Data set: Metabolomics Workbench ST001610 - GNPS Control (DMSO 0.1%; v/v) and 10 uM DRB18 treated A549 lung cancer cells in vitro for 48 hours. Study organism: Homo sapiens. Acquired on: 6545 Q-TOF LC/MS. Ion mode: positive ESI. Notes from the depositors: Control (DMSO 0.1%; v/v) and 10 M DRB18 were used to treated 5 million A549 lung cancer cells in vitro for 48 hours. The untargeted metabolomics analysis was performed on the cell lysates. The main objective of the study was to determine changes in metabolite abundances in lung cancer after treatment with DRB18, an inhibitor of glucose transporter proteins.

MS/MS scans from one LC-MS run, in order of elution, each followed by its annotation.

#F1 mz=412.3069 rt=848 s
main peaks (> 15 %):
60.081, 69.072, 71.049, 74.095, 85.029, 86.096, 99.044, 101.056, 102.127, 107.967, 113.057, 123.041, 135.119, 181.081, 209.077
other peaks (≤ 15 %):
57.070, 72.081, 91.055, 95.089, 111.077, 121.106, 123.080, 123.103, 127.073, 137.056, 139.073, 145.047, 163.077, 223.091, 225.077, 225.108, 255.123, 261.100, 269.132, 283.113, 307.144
CAR 16:2;O, C23H41NO5, [M+H]+; acylcarnitine by its class-specific fragments. The places of the oxygens and of any double bond are not determined.
Peak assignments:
- 255.123 C13H19O5+ loss of C10H23N
- 123.080 C8H11O+
- 102.127 C6H16N+
- 99.044 C5H7O2+
- 91.055 C7H7+
- 86.096 C5H12N+
- 85.029 C4H5O2+
- 74.095 C4H12N+
- 72.081 C4H10N+
- 71.049 C4H7O+
- 60.081 C3H10N+
- 57.070 C4H9+

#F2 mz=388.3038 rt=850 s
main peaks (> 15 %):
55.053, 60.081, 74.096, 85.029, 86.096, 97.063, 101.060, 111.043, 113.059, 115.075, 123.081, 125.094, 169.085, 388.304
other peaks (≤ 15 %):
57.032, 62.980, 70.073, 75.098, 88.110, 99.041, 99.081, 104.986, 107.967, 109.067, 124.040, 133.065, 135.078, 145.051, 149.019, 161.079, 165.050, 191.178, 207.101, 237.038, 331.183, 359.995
acylcarnitine; CAR 14:0;O; C21H41NO5; [M+H]+. Only the carbons, unsaturation and extra oxygens of the chain are known.
Peak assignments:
- 388.304 precursor
- 207.101 C12H15O3+ loss of C9H27NO2
- 191.178 C14H23+ loss of C7H19NO5
- 169.085 C9H13O3+
- 133.065 C9H9O+
- 123.081 C8H11O+
- 115.075 C6H11O2+
- 113.059 C6H9O2+
- 111.043 C6H7O2+
- 101.060 C5H9O2+
- 99.081 C6H11O+
- 86.096 C5H12N+
- 85.029 C4H5O2+
- 74.096 C4H12N+
- 60.081 C3H10N+
- 55.053 C4H7+

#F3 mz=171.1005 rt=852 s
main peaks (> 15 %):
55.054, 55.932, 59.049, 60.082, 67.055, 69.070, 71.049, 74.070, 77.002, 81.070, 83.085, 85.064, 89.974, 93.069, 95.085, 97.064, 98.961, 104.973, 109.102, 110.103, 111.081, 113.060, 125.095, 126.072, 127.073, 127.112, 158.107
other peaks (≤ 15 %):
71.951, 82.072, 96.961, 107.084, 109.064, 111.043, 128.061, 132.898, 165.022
The ion is C9H15O3+.
Peak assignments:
- 127.112 C8H15O+ loss of CO2
- 125.095 C8H13O+ loss of CH2O2
- 113.060 C6H9O2+ loss of C3H6O
- 111.081 C7H11O+ loss of C2H4O2
- 111.043 C6H7O2+ loss of C3H8O
- 109.102 C8H13+ loss of CH2O3
- 109.064 C7H9O+ loss of C2H6O2
- 97.064 C6H9O+ loss of C3H6O2
- 95.085 C7H11+ loss of C2H4O3
- 93.069 C7H9+ loss of C2H6O3
- 85.064 C5H9O+ loss of C4H6O2
- 83.085 C6H11+ loss of C3H4O3
- 81.070 C6H9+ loss of C3H6O3
- 71.049 C4H7O+ loss of C5H8O2
- 69.070 C5H9+ loss of C4H6O3
- 67.055 C5H7+ loss of C4H8O3
- 59.049 C3H7O+ loss of C6H8O2
- 55.054 C4H7+ loss of C5H8O3
